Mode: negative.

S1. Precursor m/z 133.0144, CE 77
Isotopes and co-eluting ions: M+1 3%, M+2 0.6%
41.0034, 5 [C2HO- loss of C2H4O4]
43.0189, 12 [C2H3O- loss of C2H2O4]
71.0140, 55 [C3H3O2- loss of CH2O3]
72.9932, 15 [C2HO3- loss of C2H4O2]
89.0247, 7 [C3H5O3- loss of CO2]
115.0039, 100 [C4H3O4- loss of H2O]
133.0146, 42 [C4H5O5- precursor]
-> [M-H]- of Malic acid (C4H6O5); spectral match. O=C(O)CC(O)C(=O)O. It comes off at 876 s.

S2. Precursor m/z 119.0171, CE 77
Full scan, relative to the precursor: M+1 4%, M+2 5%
59.9675, 11
60.9753, 20 [CHOS- loss of C3H6O]
76.9702, 62 [CHO2S- loss of C3H6]
86.9937, 5
101.0067, 10 [C4H5OS- loss of H2O]
119.0171, 100 [C4H7O2S- precursor]
-> Best ion formula, uncertain: C4H7O2S-. Likely class: Sulfonyls. It comes off at 877 s.

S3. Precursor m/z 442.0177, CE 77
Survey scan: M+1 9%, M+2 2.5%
78.9591, 100 [O3P- metaphosphate]
80.0079, 3
150.0424, 19 [C5H4N5O- (*n1cnc2c(=O)nc(N)[nH]c21)]
158.9256, 29
344.0421, 5
424.0024, 4
-> Guanosine diphosphate, C10H15N5O11P2, [M-H]-, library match (level 2). SMILES Nc1nc(=O)c2ncn(C3OC(COP(=O)(O)OP(=O)(O)O)C(O)C3O)c2[nH]1. It comes off at 879 s.

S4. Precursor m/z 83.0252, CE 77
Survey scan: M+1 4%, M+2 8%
40.0068, 7
41.0146, 43
41.9986, 7 [CNO- loss of C2H3N]
43.0510, 5
59.0676, 5
83.0253, 100 [C3H3N2O- precursor]
-> Likely formula C3H4N2O ([M-H]-, ion C3H3N2O-). It comes off at 879 s.
Candidates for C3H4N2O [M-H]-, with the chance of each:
N-cyanoacetamide, CC(=O)NC#N (0.30)
none of these (0.70)

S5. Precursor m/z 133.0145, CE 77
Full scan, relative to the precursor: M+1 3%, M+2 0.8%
41.0033, 4 [C2HO- loss of C2H4O4]
43.0190, 9 [C2H3O- loss of C2H2O4]
71.0140, 52 [C3H3O2- loss of CH2O3]
72.9933, 15 [C2HO3- loss of C2H4O2]
89.0247, 4 [C3H5O3- loss of CO2]
115.0039, 100 [C4H3O4- loss of H2O]
133.0143, 52 [C4H5O5- precursor]
-> C4H6O5, seen as [M-H]-. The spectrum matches Malic acid, O=C(O)CC(O)C(=O)O (MSI level 2). It comes off at 879 s.

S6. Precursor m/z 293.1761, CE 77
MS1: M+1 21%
130.9972, 6
144.0621, 7
151.1182, 11
192.1160, 8
220.1476, 52 [C14H20O2-•]
221.1549, 100 [C14H21O2- loss of C3H4O2]
236.1055, 62 [C13H16O4-•]
274.8820, 14
-> Level 4: C15H22O2 | [M+CH3COO]-. It comes off at 880 s.

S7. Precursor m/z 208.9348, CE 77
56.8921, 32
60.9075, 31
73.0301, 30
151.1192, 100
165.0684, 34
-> No confident match or formula. It comes off at 882 s.

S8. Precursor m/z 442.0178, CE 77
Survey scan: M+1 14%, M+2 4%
78.9592, 100 [O3P- metaphosphate]
118.8630, 6
150.0427, 17 [C5H4N5O- (*n1cnc2c(=O)nc(N)[nH]c21)]
158.9256, 36
344.0431, 6
390.1673, 5
396.7613, 6
411.9228, 6
424.0112, 10
-> [M-H]-, C10H15N5O11P2, Nc1nc(=O)c2ncn(C3OC(COP(=O)(O)OP(=O)(O)O)C(O)C3O)c2[nH]1, Guanosine diphosphate [level 2]. It comes off at 883 s.

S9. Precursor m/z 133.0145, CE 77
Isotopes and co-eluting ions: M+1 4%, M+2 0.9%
41.0034, 3 [C2HO- loss of C2H4O4]
43.0190, 13 [C2H3O- loss of C2H2O4]
59.0142, 3 [C2H3O2- acetate or sugar cross-ring ion]
71.0140, 56 [C3H3O2- loss of CH2O3]
72.9934, 14 [C2HO3- loss of C2H4O2]
89.0247, 8 [C3H5O3- loss of CO2]
115.0040, 100 [C4H3O4- loss of H2O]
133.0147, 41 [C4H5O5- precursor]
-> Level 2: Malic acid | C4H6O5 | [M-H]- | OC(=O)C(O)CC(=O)O. It comes off at 883 s.

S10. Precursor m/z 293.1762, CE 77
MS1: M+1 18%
151.1188, 12
192.1161, 14 [C12H16O2-•]
220.1471, 58 [C14H20O2-•]
221.1549, 100 [C14H21O2- loss of C3H4O2]
236.1054, 60 [C13H16O4-•]
267.7170, 8
274.8820, 16
-> Formula only (level 4): ion C17H25O4-; adduct uncertain. It comes off at 884 s.

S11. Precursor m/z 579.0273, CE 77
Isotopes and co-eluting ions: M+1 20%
78.9591, 100 [O3P-]
111.0205, 12 [C4H3N2O2-]
158.9258, 28
160.0075, 4
174.9815, 4
305.0190, 6 [C9H10N2O8P-]
323.0286, 12 [C9H12N2O9P-]
384.9841, 8 [C9H11N2O11P2-]
402.9944, 24 [C9H13N2O12P2-]
452.8009, 5
-> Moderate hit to Uridine 5'-diphosphoglucuronic acid, O=C(O)C1OC(OP(=O)(O)OP(=O)(O)OCC2OC(n3ccc(O)nc3=O)C(O)C2O)C(O)C(O)C1O; C15H22N2O18P2 as [M-H]-. The formula is firmer than the structure. It comes off at 886 s.

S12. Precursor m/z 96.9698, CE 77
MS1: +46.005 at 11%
78.9593, 100 [O3P- loss of H2O]
79.9577, 13
81.9909, 6
96.9700, 23 [H2O4P- precursor]
-> The ion is H2O4P-. Possibly formed in the source. It comes off at 886 s.

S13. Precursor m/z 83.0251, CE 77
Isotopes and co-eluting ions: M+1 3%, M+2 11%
41.0146, 42
41.9986, 6 [CNO- loss of C2H3N]
68.0021, 7 [C2N2O-•]
83.0253, 100 [C3H3N2O- precursor]
-> Likely formula C3H4N2O ([M-H]-, ion C3H3N2O-). It comes off at 886 s.
Candidates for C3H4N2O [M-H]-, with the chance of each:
N-cyanoacetamide, CC(=O)NC#N (0.37)
none of these (0.63)

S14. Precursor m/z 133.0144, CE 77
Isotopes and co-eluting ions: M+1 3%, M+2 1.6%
41.0034, 4 [C2HO- loss of C2H4O4]
43.0190, 9 [C2H3O- loss of C2H2O4]
71.0140, 50 [C3H3O2- loss of CH2O3]
72.9932, 12 [C2HO3- loss of C2H4O2]
89.0248, 6 [C3H5O3- loss of CO2]
115.0039, 100 [C4H3O4- loss of H2O]
133.0145, 48 [C4H5O5- precursor]
-> Putatively Malic acid (C4H6O5, [M-H]-): O=C(O)CC(O)C(=O)O. It comes off at 887 s.

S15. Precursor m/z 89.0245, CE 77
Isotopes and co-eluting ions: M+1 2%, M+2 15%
43.0190, 49 [C2H3O- loss of CH2O2]
49.0396, 7
82.9936, 8
89.0246, 100 [C3H5O3- precursor]
-> The ion is C3H5O3-. It comes off at 888 s.

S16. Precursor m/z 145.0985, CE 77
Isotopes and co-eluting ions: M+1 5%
49.0169, 1
89.0311, 2
101.0610, 2 [C5H9O2- loss of CH4N2]
145.0986, 100 [C6H13N2O2- precursor]
-> The ion is C6H13N2O2-. It comes off at 889 s.

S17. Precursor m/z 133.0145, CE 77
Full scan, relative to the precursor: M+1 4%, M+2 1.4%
41.0034, 3 [C2HO- loss of C2H4O4]
43.0191, 9 [C2H3O- loss of C2H2O4]
71.0140, 44 [C3H3O2- loss of CH2O3]
72.9933, 15 [C2HO3- loss of C2H4O2]
89.0246, 5 [C3H5O3- loss of CO2]
115.0040, 100 [C4H3O4- loss of H2O]
133.0145, 51 [C4H5O5- precursor]
-> Malic acid, C4H6O5, [M-H]-, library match (level 2). SMILES O=C(O)CC(O)C(=O)O. It comes off at 890 s.

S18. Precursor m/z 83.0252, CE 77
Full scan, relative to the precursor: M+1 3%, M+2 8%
41.0146, 39
41.9985, 6 [CNO- loss of C2H3N]
64.9019, 6
83.0253, 100 [C3H3N2O- precursor]
-> The ion is C3H3N2O-. It comes off at 890 s.
Candidates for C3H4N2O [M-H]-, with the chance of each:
1,3-Dihydroimidazol-2-one, O=c1[nH]cc[nH]1 (0.28)
Cyanoacetamide, N#CCC(N)=O (0.05)
4H-1,3-oxazol-5-imine, N=C1CN=CO1 (0.04)
none of these (0.63)

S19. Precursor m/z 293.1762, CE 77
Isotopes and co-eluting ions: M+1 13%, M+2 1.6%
82.1097, 7
110.0369, 7
151.1187, 9
192.1163, 11 [C12H16O2-•]
220.1473, 60 [C14H20O2-•]
221.1547, 100 [C14H21O2- loss of C3H4O2]
236.1050, 48 [C13H16O4-•]
274.8813, 17
-> Level 4: C17H25O4-. It comes off at 891 s.

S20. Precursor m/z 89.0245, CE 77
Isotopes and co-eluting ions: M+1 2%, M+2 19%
43.0191, 36 [C2H3O- loss of CH2O2]
46.9778, 9
48.0575, 7
56.0001, 7
89.0245, 100 [C3H5O3- precursor]
-> The ion is C3H5O3-. It comes off at 892 s.

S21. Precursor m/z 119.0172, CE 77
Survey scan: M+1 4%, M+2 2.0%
59.9673, 10
60.9755, 17 [CHOS- loss of C3H6O]
76.9702, 76 [CHO2S- loss of C3H6]
94.9811, 6
101.0068, 8 [C4H5OS- loss of H2O]
119.0171, 100 [C4H7O2S- precursor]
-> Best ion formula, uncertain: C4H7O2S-. Likely class: Sulfonyls. It comes off at 893 s.

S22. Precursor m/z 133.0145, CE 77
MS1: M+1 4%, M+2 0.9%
43.0191, 8 [C2H3O- loss of C2H2O4]
71.0140, 49 [C3H3O2- loss of CH2O3]
72.9933, 13 [C2HO3- loss of C2H4O2]
89.0246, 9 [C3H5O3- loss of CO2]
115.0039, 100 [C4H3O4- loss of H2O]
133.0144, 48 [C4H5O5- precursor]
-> [M-H]-, C4H6O5, O=C(O)CC(O)C(=O)O, Malic acid [level 2]. It comes off at 893 s.

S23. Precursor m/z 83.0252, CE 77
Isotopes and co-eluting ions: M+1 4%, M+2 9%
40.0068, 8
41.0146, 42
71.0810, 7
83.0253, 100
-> The ion is C3H3N2O-. It comes off at 894 s.

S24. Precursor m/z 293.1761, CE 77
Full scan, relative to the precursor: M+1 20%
159.8549, 7
192.1151, 9
220.1477, 58 [C14H20O2-•]
221.1556, 100 [C14H21O2- loss of C3H4O2]
236.1056, 58 [C13H16O4-•]
274.8829, 19
293.1789, 6 [C17H25O4- precursor]
-> Formula only (level 4): ion C17H25O4-; adduct uncertain. It comes off at 894 s.

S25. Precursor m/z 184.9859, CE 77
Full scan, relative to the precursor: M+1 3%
61.9474, 15
78.9540, 23
78.9591, 100 [O3P-]
83.0814, 16
96.9699, 85 [H2O4P- loss of C3H4O3]
138.0672, 16
-> Likely formula C3H7O7P ([M-H]-, ion C3H6O7P-). It comes off at 895 s.
Candidates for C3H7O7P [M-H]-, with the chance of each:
3-phosphoglyceric acid, O=C(O)C(O)COP(=O)(O)O (0.11)
2-phosphoglyceric acid, O=C(O)C(CO)OP(=O)(O)O (0.11)
none of these (0.78)

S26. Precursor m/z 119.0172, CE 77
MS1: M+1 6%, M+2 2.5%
59.9674, 10
60.9753, 18 [CHOS- loss of C3H6O]
66.0860, 5
76.9701, 64 [CHO2S- loss of C3H6]
94.9807, 5
101.0070, 11 [C4H5OS- loss of H2O]
119.0171, 100 [C4H7O2S- precursor]
-> Best ion formula, uncertain: C4H7O2S-. It comes off at 896 s.

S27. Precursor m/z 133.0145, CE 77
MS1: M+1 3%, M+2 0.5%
41.0034, 3 [C2HO- loss of C2H4O4]
43.0191, 9 [C2H3O- loss of C2H2O4]
59.0141, 3 [C2H3O2- acetate or sugar cross-ring ion]
71.0140, 53 [C3H3O2- loss of CH2O3]
72.9933, 15 [C2HO3- loss of C2H4O2]
89.0248, 5 [C3H5O3- loss of CO2]
115.0039, 100 [C4H3O4- loss of H2O]
133.0145, 41 [C4H5O5- precursor]
-> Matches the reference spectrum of Malic acid. Formula C4H6O5, ion [M-H]-, structure O=C(O)CC(O)C(=O)O. It comes off at 897 s.

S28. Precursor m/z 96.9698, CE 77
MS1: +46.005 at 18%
42.9761, 7
78.9591, 100 [O3P- loss of H2O]
79.9576, 13
96.9700, 34 [H2O4P- precursor]
-> The ion is H2O4P-. Possibly formed in the source. It comes off at 900 s.

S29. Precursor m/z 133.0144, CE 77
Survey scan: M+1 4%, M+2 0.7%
41.0034, 3 [C2HO- loss of C2H4O4]
43.0190, 12 [C2H3O- loss of C2H2O4]
71.0140, 55 [C3H3O2- loss of CH2O3]
72.9932, 13 [C2HO3- loss of C2H4O2]
89.0248, 9 [C3H5O3- loss of CO2]
115.0039, 100 [C4H3O4- loss of H2O]
133.0145, 43 [C4H5O5- precursor]
-> C4H6O5, seen as [M-H]-. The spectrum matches Malic acid, C(O)(CC(=O)O)C(=O)O (MSI level 2). It comes off at 900 s.

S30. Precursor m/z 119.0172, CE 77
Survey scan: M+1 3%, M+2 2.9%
59.9675, 11
60.9753, 14 [CHOS- loss of C3H6O]
76.9702, 66 [CHO2S- loss of C3H6]
93.9523, 5
101.0062, 8 [C4H5OS- loss of H2O]
119.0171, 100 [C4H7O2S- precursor]
-> Best ion formula, uncertain: C4H7O2S-. Likely class: Sulfonyls. It comes off at 900 s.

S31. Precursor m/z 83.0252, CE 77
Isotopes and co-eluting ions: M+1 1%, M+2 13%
40.0067, 6
41.0146, 35
68.0019, 6 [C2N2O-•]
83.0253, 100 [C3H3N2O- precursor]
-> Likely formula C3H4N2O ([M-H]-, ion C3H3N2O-). It comes off at 901 s.
Candidates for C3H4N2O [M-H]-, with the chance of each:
N-cyanoacetamide, CC(=O)NC#N (0.43)
none of these (0.57)

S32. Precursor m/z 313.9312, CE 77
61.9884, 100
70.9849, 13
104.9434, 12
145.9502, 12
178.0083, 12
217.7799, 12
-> Unassigned. It comes off at 903 s.

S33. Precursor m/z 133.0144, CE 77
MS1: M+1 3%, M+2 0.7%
41.0033, 4 [C2HO- loss of C2H4O4]
43.0191, 12 [C2H3O- loss of C2H2O4]
71.0140, 53 [C3H3O2- loss of CH2O3]
72.9934, 14 [C2HO3- loss of C2H4O2]
89.0247, 7 [C3H5O3- loss of CO2]
115.0039, 100 [C4H3O4- loss of H2O]
133.0145, 40 [C4H5O5- precursor]
-> C4H6O5, seen as [M-H]-. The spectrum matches Malic acid, O=C(O)CC(O)C(=O)O (MSI level 2). It comes off at 903 s.

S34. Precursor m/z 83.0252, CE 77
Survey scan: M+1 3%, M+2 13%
41.0146, 41
41.9986, 6 [CNO- loss of C2H3N]
68.0014, 7 [C2N2O-•]
83.0252, 100 [C3H3N2O- precursor]
-> Likely formula C3H4N2O ([M-H]-, ion C3H3N2O-). It comes off at 905 s.
Candidates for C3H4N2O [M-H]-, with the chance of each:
N-cyanoacetamide, CC(=O)NC#N (0.37)
none of these (0.63)

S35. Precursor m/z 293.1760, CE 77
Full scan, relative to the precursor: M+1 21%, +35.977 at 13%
82.9953, 6
194.1668, 5
220.1470, 42 [C14H20O2-•]
221.1551, 100 [C14H21O2- loss of C3H4O2]
221.1808, 4
236.1052, 53 [C13H16O4-•]
274.8815, 9
293.1790, 7 [C17H25O4- precursor]
-> Precursor ion composition C17H25O4-; no structure assigned. It comes off at 906 s.

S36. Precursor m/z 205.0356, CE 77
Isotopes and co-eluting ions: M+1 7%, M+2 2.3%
51.9755, 21
71.0503, 25 [C4H7O-]
87.0092, 37 [C3H3O3-]
99.0454, 53 [C5H7O2-]
101.0245, 31 [C4H5O3-]
125.0244, 100 [C6H5O3- loss of CH4O4]
145.0142, 31 [C5H5O5- loss of C2H4O2]
175.1068, 21
-> The ion is C7H9O7-. It comes off at 906 s.

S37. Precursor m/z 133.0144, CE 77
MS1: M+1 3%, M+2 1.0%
41.0032, 4 [C2HO- loss of C2H4O4]
43.0190, 13 [C2H3O- loss of C2H2O4]
71.0140, 56 [C3H3O2- loss of CH2O3]
72.9934, 13 [C2HO3- loss of C2H4O2]
89.0248, 7 [C3H5O3- loss of CO2]
115.0040, 100 [C4H3O4- loss of H2O]
133.0145, 42 [C4H5O5- precursor]
-> C4H6O5, seen as [M-H]-. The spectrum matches Malic acid, C(=O)(O)C(O)CC(=O)O (MSI level 2). It comes off at 907 s.

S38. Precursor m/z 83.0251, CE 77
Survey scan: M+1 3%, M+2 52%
40.0067, 9
41.0146, 45
41.9987, 6 [CNO- loss of C2H3N]
59.0902, 4
68.0018, 7 [C2N2O-•]
83.0253, 100 [C3H3N2O- precursor]
-> Likely formula C3H4N2O ([M-H]-, ion C3H3N2O-). It comes off at 909 s.
Candidates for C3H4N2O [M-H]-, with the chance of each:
N-cyanoacetamide, CC(=O)NC#N (0.43)
none of these (0.57)

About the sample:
Organism: Escherichia coli
Mass spectrometer: Thermo Orbitrap Exploris 240
Dose: 4x MIC
Material: bacterial cell pellet
Time: 4 h
Strain: clinical isolate
Title: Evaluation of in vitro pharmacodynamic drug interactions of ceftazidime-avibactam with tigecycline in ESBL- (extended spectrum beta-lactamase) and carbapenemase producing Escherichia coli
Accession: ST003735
